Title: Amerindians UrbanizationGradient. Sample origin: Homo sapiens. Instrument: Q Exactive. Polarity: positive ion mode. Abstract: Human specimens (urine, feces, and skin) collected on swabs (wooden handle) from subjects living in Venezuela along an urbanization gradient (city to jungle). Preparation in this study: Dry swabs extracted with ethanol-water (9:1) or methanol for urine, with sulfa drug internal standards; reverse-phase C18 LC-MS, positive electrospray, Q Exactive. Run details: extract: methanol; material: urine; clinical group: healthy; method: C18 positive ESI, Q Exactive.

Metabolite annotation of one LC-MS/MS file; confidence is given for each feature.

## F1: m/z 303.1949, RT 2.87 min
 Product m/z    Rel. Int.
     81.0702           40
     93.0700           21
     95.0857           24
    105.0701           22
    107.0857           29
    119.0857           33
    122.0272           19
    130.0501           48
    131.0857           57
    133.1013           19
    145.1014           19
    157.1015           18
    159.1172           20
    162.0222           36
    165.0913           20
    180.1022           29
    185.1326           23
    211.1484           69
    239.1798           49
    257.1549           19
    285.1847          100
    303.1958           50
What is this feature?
The ion is C19H27O3+.
Annotated peaks: 81.0702 C6H9+; 93.0700 C7H9+; 95.0857 C7H11+; 105.0701 C8H9+; 107.0857 C8H11+; 119.0857 C9H11+; 131.0857 C10H11+; 133.1013 C10H13+; 145.1014 C11H13+; 157.1015 C12H13+; 159.1172 C12H15+; 165.0913 C10H13O2+; 185.1326 C14H17+; 211.1484 C16H19+ (C3H8O3 lost); 239.1798 C18H23+ (CH2O2 + H2O lost); 257.1549 C17H21O2+ (C2H6O lost); 285.1847 C19H25O2+ (H2O lost); 303.1958 precursor

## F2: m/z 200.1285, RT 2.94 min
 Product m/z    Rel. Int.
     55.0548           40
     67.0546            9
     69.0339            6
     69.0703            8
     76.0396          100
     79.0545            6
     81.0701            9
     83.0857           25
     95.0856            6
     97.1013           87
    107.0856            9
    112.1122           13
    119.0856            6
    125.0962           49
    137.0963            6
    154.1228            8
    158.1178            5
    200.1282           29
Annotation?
Level 3: related to *N=CC(=O)O with * = one 8:1 acyl chain, with +H2 (+2.0157 Da). Formula C10H17NO3, [M+H]+. The link is tentative.
Annotated peaks: 55.0548 C4H7+; 67.0546 C5H7+; 69.0703 C5H9+; 76.0396 C2H6NO2+; 79.0545 C6H7+; 81.0701 C6H9+; 83.0857 C6H11+; 95.0856 C7H11+; 97.1013 C7H13+; 107.0856 C8H11+ (C2H7NO3 lost); 125.0962 C8H13O+ (C2H5NO2 lost); 154.1228 C9H16NO+ (CH2O2 lost); 200.1282 precursor

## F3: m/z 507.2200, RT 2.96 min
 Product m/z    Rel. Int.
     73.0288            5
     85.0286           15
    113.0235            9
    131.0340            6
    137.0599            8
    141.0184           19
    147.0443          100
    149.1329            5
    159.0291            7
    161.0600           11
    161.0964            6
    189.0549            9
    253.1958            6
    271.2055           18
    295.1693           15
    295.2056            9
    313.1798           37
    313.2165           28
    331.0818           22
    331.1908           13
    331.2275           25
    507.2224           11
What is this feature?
The ion is C26H35O10+.
Annotated peaks: 73.0288 C3H5O2+; 85.0286 C4H5O2+; 113.0235 C5H5O3+; 131.0340 C5H7O4+; 137.0599 C8H9O2+; 141.0184 C6H5O4+; 147.0443 C9H7O2+; 149.1329 C11H17+; 159.0291 C6H7O5+; 161.0600 C10H9O2+; 161.0964 C11H13O+; 189.0549 C11H9O3+; 253.1958 C19H25+; 271.2055 C19H27O+; 295.1693 C20H23O2+; 295.2056 C21H27O+; 313.1798 C20H25O3+; 313.2165 C21H29O2+; 331.0818 C17H15O7+; 331.1908 C20H27O4+; 331.2275 C21H31O3+; 507.2224 precursor

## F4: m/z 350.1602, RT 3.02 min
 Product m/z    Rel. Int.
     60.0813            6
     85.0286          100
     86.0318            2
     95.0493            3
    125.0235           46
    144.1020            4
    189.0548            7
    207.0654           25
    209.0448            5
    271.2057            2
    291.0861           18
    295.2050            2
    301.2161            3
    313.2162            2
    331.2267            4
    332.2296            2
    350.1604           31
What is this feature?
The ion is C18H24NO6+.
Annotated peaks: 60.0813 C3H10N+; 85.0286 C4H5O2+; 125.0235 C6H5O3+; 189.0548 C11H9O3+; 207.0654 C11H11O4+; 209.0448 C10H9O5+; 291.0861 C15H15O6+ (C3H9N lost); 350.1604 precursor

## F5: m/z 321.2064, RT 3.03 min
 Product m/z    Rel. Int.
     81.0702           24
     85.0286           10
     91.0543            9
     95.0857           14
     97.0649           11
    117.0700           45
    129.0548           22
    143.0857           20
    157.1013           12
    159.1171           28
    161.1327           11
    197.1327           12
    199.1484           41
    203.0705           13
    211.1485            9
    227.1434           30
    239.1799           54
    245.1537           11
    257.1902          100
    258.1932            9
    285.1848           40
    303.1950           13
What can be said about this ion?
The ion is C19H29O4+.
Annotated peaks: 81.0702 C6H9+; 85.0286 C4H5O2+; 91.0543 C7H7+; 95.0857 C7H11+; 97.0649 C6H9O+; 117.0700 C9H9+; 129.0548 C6H9O3+; 143.0857 C11H11+; 157.1013 C12H13+; 159.1171 C12H15+; 161.1327 C12H17+; 199.1484 C15H19+; 211.1485 C16H19+; 227.1434 C16H19O+ (C3H10O3 lost); 239.1799 C18H23+ (CH6O4 lost); 245.1537 C16H21O2+ (C3H8O2 lost); 257.1902 C18H25O+ (CH2O2 + H2O lost); 285.1848 C19H25O2+ (2 H2O lost); 303.1950 C19H27O3+ (H2O lost)

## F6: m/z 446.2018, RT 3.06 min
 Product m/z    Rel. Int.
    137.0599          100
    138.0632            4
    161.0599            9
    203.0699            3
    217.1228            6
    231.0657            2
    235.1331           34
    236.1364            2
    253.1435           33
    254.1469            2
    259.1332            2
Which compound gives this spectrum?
Likely formula C20H28O10 ([M+NH4]+, ion C20H32NO10+).
Annotated peaks: 137.0599 C8H9O2+; 161.0599 C10H9O2+; 217.1228 C14H17O2+; 235.1331 C14H19O3+; 253.1435 C14H21O4+

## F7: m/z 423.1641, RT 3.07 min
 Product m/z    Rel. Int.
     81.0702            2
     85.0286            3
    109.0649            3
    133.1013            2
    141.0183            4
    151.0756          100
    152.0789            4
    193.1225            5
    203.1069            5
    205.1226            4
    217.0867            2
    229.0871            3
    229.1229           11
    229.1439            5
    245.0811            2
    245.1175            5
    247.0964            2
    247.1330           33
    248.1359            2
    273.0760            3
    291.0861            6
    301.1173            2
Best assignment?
The ion is C21H27O9+.
Annotated peaks: 141.0183 C6H5O4+; 151.0756 C9H11O2+; 193.1225 C12H17O2+; 203.1069 C13H15O2+; 229.1229 C15H17O2+; 229.1439 C12H21O4+; 245.1175 C15H17O3+; 247.1330 C15H19O3+; 291.0861 C15H15O6+

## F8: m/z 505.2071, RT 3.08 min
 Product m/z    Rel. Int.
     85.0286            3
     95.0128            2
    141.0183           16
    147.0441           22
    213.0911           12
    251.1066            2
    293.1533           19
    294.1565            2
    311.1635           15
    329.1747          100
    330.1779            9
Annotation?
Likely formula C26H32O10 ([M+H]+, ion C26H33O10+).
Annotated peaks: 141.0183 C6H5O4+; 147.0441 C9H7O2+; 213.0911 C14H13O2+; 293.1533 C20H21O2+; 311.1635 C20H23O3+; 329.1747 C20H25O4+

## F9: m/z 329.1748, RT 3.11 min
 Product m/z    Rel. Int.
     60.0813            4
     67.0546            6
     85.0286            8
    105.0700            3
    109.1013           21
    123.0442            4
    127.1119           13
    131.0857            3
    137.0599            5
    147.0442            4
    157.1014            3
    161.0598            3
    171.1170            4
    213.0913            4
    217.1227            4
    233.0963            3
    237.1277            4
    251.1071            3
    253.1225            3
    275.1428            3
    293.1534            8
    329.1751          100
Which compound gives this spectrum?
The ion is C20H25O4+.
Annotated peaks: 67.0546 C5H7+; 85.0286 C4H5O2+; 105.0700 C8H9+; 109.1013 C8H13+; 123.0442 C7H7O2+; 127.1119 C8H15O+; 131.0857 C10H11+; 137.0599 C8H9O2+; 147.0442 C9H7O2+; 157.1014 C12H13+; 161.0598 C10H9O2+; 171.1170 C13H15+; 213.0913 C14H13O2+; 217.1227 C14H17O2+; 233.0963 C17H13O+ (C3H12O3 lost); 237.1277 C17H17O+ (C3H8O3 lost); 251.1071 C17H15O2+ (C3H10O2 lost); 253.1225 C17H17O2+ (C3H8O2 lost); 275.1428 C20H19O+ (3 H2O lost); 293.1534 C20H21O2+ (2 H2O lost); 329.1751 precursor

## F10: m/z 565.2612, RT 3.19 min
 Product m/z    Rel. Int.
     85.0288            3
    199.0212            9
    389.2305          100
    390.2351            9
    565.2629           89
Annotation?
Likely formula C27H42O11 ([M+Na]+, ion C27H42NaO11+). Class: Steroids and steroid derivatives.
Candidates for C27H42O11 [M+Na]+, with the chance of each: Cortolone-3-glucuronide, CC12CC(OC3OC(C(=O)O)C(O)C(O)C3O)CCC1CCC1C2C(=O)CC2(C)C1CCC2(O)C(O)CO 0.21; CC12CCC(O)CC1CCC1C2C(O)CC2(C)C1CCC2(O)C(=O)COC1OC(C(=O)O)C(O)C(O)C1O 0.11; CC12CCC(OC3OC(C(=O)O)C(O)C(O)C3O)CC1CCC1C2C(O)CC2(C)C1CCC2(O)C(=O)CO 0.08; CC12CC(=O)C(OC3OC(C(=O)O)C(O)C(O)C3O)CC1CCC1C2C(O)CC2(C)C1CCC2(O)CCO 0.05; none of these 0.55
Annotated peaks: 199.0212 C6H8NaO6+; 389.2305 C21H34NaO5+; 565.2629 precursor

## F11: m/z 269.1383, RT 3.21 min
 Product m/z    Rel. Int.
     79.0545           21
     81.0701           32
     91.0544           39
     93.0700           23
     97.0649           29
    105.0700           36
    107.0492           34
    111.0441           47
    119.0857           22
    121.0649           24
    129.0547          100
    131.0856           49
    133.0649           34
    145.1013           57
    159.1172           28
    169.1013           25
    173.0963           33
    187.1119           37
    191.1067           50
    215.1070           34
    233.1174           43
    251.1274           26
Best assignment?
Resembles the [M+H]+ spectrum of Verrucarol (CC1=CC2OC3CC(O)C(C)(C2(CO)CC1)C31CO1, m/z 267.1591); the precursor differs by +O -CH2. Likely C14H20O5, observed as [M+H]+. The link is tentative.
Annotated peaks: 79.0545 C6H7+; 81.0701 C6H9+; 91.0544 C7H7+; 93.0700 C7H9+; 97.0649 C6H9O+; 105.0700 C8H9+; 107.0492 C7H7O+; 111.0441 C6H7O2+; 119.0857 C9H11+; 121.0649 C8H9O+; 129.0547 C6H9O3+; 131.0856 C10H11+; 133.0649 C9H9O+; 145.1013 C11H13+; 159.1172 C12H15+; 169.1013 C13H13+; 173.0963 C12H13O+ (C2H8O4 lost); 187.1119 C13H15O+ (CH6O4 lost); 191.1067 C12H15O2+ (C2H6O3 lost); 215.1070 C14H15O2+ (3 H2O lost); 233.1174 C14H17O3+ (2 H2O lost); 251.1274 C14H19O4+ (H2O lost)

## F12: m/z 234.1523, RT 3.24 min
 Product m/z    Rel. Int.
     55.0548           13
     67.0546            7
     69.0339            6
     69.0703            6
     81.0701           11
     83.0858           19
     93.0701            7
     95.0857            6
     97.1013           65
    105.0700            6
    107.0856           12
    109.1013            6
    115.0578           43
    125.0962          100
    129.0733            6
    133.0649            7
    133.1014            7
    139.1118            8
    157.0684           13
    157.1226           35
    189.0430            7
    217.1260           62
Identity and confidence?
The ion is C11H24NO2S+.
Annotated peaks: 55.0548 C4H7+; 67.0546 C5H7+; 69.0339 C4H5O+; 69.0703 C5H9+; 81.0701 C6H9+; 83.0858 C6H11+; 93.0701 C7H9+; 95.0857 C7H11+; 97.1013 C7H13+; 105.0700 C8H9+; 107.0856 C8H11+; 109.1013 C8H13+; 115.0578 C6H11S+; 125.0962 C8H13O+; 129.0733 C7H13S+; 133.1014 C10H13+; 139.1118 C9H15O+ (C2H9NOS lost); 157.0684 C8H13OS+ (C3H11NO lost); 157.1226 C9H17O2+ (C2H7NS lost); 217.1260 C11H21O2S+ (NH3 lost)

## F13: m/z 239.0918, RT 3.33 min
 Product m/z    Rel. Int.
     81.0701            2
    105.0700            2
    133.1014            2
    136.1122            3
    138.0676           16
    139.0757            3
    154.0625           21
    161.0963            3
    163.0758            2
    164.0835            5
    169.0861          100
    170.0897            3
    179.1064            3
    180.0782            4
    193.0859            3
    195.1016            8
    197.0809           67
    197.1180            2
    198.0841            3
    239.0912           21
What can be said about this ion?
The ion is C12H15O5+.
Annotated peaks: 138.0676 C8H10O2+•; 154.0625 C8H10O3+•; 169.0861 C9H13O3+ (C3H2O2 lost); 195.1016 C11H15O3+ (CO2 lost); 197.0809 C10H13O4+ (C2H2O lost); 239.0912 precursor

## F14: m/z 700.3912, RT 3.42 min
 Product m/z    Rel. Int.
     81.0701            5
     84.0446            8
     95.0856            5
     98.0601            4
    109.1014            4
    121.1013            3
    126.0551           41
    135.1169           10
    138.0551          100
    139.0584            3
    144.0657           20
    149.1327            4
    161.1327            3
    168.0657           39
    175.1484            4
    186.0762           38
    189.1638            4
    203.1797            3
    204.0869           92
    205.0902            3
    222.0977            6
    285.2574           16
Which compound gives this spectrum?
The ion is C35H58NO13+. Class: Steroids and steroid derivatives.
Annotated peaks: 81.0701 C6H9+; 84.0446 C4H6NO+; 95.0856 C7H11+; 98.0601 C5H8NO+; 109.1014 C8H13+; 126.0551 C6H8NO2+; 135.1169 C10H15+; 138.0551 C7H8NO2+; 144.0657 C6H10NO3+; 149.1327 C11H17+; 168.0657 C8H10NO3+; 175.1484 C13H19+; 186.0762 C8H12NO4+; 204.0869 C8H14NO5+; 222.0977 C8H16NO6+; 285.2574 C21H33+

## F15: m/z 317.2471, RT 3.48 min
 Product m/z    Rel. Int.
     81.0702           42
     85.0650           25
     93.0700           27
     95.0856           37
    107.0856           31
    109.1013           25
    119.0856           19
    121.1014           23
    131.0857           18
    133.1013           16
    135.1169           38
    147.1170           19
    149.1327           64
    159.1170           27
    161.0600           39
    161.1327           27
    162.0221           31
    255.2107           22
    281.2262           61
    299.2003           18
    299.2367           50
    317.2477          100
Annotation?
[M+H]+ of C21H32O2. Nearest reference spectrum pregnenolone, CC(=O)C1CCC2C3CC=C4CC(O)CCC4(C)C3CCC12C; the fit is partial, so an isomer is as likely. Belongs to Steroids and steroid derivatives.
Annotated peaks: 81.0702 C6H9+; 85.0650 C5H9O+; 93.0700 C7H9+; 95.0856 C7H11+; 107.0856 C8H11+; 109.1013 C8H13+; 119.0856 C9H11+; 121.1014 C9H13+; 131.0857 C10H11+; 133.1013 C10H13+; 135.1169 C10H15+; 147.1170 C11H15+; 149.1327 C11H17+; 159.1170 C12H15+; 161.1327 C12H17+; 255.2107 C19H27+ (C2H6O2 lost); 281.2262 C21H29+ (2 H2O lost); 299.2367 C21H31O+ (H2O lost); 317.2477 precursor

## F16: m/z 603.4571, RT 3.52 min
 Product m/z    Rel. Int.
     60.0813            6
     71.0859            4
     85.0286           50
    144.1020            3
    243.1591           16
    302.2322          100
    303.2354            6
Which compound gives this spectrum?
The ion is C32H63N2O8+. Class: Fatty Acyls.
Annotated peaks: 60.0813 C3H10N+; 85.0286 C4H5O2+; 243.1591 C13H23O4+; 302.2322 C16H32NO4+

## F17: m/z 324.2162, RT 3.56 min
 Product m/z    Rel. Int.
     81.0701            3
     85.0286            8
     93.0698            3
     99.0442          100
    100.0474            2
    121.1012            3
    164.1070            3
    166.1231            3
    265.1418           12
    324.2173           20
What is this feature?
The ion is C18H30NO4+.
Annotated peaks: 85.0286 C4H5O2+; 99.0442 C5H7O2+; 324.2173 precursor

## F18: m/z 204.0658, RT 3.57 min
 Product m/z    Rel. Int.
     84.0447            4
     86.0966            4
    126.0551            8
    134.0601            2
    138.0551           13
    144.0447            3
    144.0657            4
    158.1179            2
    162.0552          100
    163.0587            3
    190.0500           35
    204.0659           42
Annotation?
Likely formula C11H9NO3 ([M+H]+, ion C11H10NO3+).
Candidates for C11H9NO3 [M+H]+, with the chance of each: methyl 4-oxo-1H-quinoline-2-carboxylate, COC(=O)c1cc(=O)c2ccccc2[nH]1 0.25; none of these 0.75
Annotated peaks: 138.0551 C7H8NO2+ (C4H2O lost); 162.0552 C9H8NO2+ (C2H2O lost); 190.0500 C10H8NO3+ (CH2 lost); 204.0659 precursor

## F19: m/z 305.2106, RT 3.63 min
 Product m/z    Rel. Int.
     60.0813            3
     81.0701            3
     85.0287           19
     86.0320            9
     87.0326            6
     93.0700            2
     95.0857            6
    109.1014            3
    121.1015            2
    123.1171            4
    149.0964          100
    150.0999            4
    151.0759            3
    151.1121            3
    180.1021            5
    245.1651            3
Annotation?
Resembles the [M+H]+ spectrum of 5'-Carboxy-alpha-chromanol (Cc1c(C)c2c(c(C)c1O)CCC(C)(CCCC(C)C(=O)O)O2, m/z 321.2060); the precursor differs by -O. So [M+H]+ of C19H28O3. The formula is firmer than the structure.
Annotated peaks: 81.0701 C6H9+; 93.0700 C7H9+; 95.0857 C7H11+; 109.1014 C8H13+; 121.1015 C9H13+; 123.1171 C9H15+; 149.0964 C10H13O+; 151.1121 C10H15O+

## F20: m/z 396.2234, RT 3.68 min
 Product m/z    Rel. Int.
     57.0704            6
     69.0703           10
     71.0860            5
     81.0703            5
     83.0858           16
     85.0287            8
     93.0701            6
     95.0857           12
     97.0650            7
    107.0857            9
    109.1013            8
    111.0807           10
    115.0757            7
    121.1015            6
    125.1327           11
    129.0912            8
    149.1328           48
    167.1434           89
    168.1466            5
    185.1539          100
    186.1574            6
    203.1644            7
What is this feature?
Likely formula C17H30O9 ([M+NH4]+, ion C17H34NO9+).
Annotated peaks: 57.0704 C4H9+; 69.0703 C5H9+; 71.0860 C5H11+; 81.0703 C6H9+; 83.0858 C6H11+; 85.0287 C4H5O2+; 93.0701 C7H9+; 95.0857 C7H11+; 97.0650 C6H9O+; 107.0857 C8H11+; 109.1013 C8H13+; 111.0807 C7H11O+; 115.0757 C6H11O2+; 121.1015 C9H13+; 125.1327 C9H17+; 129.0912 C7H13O2+; 149.1328 C11H17+; 167.1434 C11H19O+; 185.1539 C11H21O2+; 203.1644 C11H23O3+

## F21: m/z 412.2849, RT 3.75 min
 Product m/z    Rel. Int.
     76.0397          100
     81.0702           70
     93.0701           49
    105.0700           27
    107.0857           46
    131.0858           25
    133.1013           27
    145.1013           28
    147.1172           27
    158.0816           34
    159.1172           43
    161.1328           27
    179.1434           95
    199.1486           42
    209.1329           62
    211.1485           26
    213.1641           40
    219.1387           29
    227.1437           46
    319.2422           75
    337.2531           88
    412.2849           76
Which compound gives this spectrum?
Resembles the [M+H-2H2O]+ spectrum of Glycoursodeoxycholic acid (CC(CCC(=O)NCC(=O)O)C1CCC2C3C(O)CC4CC(O)CCC4(C)C3CCC12C, m/z 414.3003); the precursor differs by -H2. That gives C26H38NO3+. The formula is firmer than the structure.
Annotated peaks: 76.0397 C2H6NO2+; 81.0702 C6H9+; 93.0701 C7H9+; 105.0700 C8H9+; 107.0857 C8H11+; 131.0858 C10H11+; 133.1013 C10H13+; 145.1013 C11H13+; 147.1172 C11H15+; 158.0816 C7H12NO3+; 159.1172 C12H15+; 161.1328 C12H17+; 199.1486 C15H19+; 209.1329 C16H17+; 211.1485 C16H19+; 213.1641 C16H21+; 227.1437 C16H19O+; 319.2422 C24H31+ (C2H7NO3 lost); 337.2531 C24H33O+ (C2H5NO2 lost); 412.2849 precursor

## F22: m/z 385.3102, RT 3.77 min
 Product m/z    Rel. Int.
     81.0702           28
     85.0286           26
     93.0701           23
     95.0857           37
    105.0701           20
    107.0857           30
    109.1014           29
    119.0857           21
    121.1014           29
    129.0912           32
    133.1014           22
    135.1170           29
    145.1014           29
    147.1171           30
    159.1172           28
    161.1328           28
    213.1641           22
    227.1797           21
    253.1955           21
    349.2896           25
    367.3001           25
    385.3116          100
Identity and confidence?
The ion is C26H41O2+. Class: Steroids and steroid derivatives.
Annotated peaks: 81.0702 C6H9+; 85.0286 C4H5O2+; 93.0701 C7H9+; 95.0857 C7H11+; 105.0701 C8H9+; 107.0857 C8H11+; 109.1014 C8H13+; 119.0857 C9H11+; 121.1014 C9H13+; 129.0912 C7H13O2+; 133.1014 C10H13+; 135.1170 C10H15+; 145.1014 C11H13+; 147.1171 C11H15+; 159.1172 C12H15+; 161.1328 C12H17+; 213.1641 C16H21+; 227.1797 C17H23+; 253.1955 C19H25+; 349.2896 C26H37+ (2 H2O lost); 367.3001 C26H39O+ (H2O lost); 385.3116 precursor

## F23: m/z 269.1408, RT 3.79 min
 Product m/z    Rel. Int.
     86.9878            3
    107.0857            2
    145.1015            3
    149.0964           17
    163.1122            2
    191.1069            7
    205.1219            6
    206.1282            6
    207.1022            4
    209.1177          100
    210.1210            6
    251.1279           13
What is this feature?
Unknown.

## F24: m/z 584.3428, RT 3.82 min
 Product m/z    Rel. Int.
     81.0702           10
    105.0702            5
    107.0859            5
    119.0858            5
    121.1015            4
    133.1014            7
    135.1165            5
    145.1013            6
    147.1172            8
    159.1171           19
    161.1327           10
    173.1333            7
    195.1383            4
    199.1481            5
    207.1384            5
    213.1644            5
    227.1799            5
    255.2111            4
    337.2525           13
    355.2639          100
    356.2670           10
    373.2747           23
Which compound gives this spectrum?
Likely formula C30H46O10 ([M+NH4]+, ion C30H50NO10+). Class: Steroids and steroid derivatives.
Annotated peaks: 81.0702 C6H9+; 105.0702 C8H9+; 107.0859 C8H11+; 119.0858 C9H11+; 121.1015 C9H13+; 133.1014 C10H13+; 135.1165 C10H15+; 145.1013 C11H13+; 147.1172 C11H15+; 159.1171 C12H15+; 161.1327 C12H17+; 173.1333 C13H17+; 195.1383 C12H19O2+; 199.1481 C15H19+; 207.1384 C13H19O2+; 213.1644 C16H21+; 227.1799 C17H23+; 255.2111 C19H27+; 355.2639 C24H35O2+; 373.2747 C24H37O3+

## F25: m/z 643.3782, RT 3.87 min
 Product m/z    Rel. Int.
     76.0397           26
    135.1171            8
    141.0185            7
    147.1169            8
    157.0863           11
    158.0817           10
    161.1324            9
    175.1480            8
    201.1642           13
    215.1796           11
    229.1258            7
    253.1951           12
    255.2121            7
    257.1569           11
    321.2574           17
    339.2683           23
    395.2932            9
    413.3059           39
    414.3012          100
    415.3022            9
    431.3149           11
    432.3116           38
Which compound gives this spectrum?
Likely formula C32H51NO11 ([M+NH4]+, ion C32H55N2O11+). Class: Steroids and steroid derivatives.
Candidates for C32H51NO11 [M+NH4]+, with the chance of each: Glycochenodeoxycholic acid 3-glucuronide, CC(CCC(=O)NCC(=O)O)C1CCC2C3C(O)CC4CC(OC5OC(C(=O)O)C(O)C(O)C5O)CCC4(C)C3CCC12C 0.30; none of these 0.70
Annotated peaks: 76.0397 C2H6NO2+; 135.1171 C10H15+; 141.0185 C6H5O4+; 147.1169 C11H15+; 157.0863 C8H13O3+; 158.0817 C7H12NO3+; 161.1324 C12H17+; 175.1480 C13H19+; 201.1642 C15H21+; 215.1796 C16H23+; 253.1951 C19H25+; 255.2121 C19H27+; 321.2574 C24H33+; 339.2683 C24H35O+; 395.2932 C22H39N2O4+; 413.3059 C27H41O3+; 414.3012 C26H40NO3+; 431.3149 C27H43O4+; 432.3116 C26H42NO4+
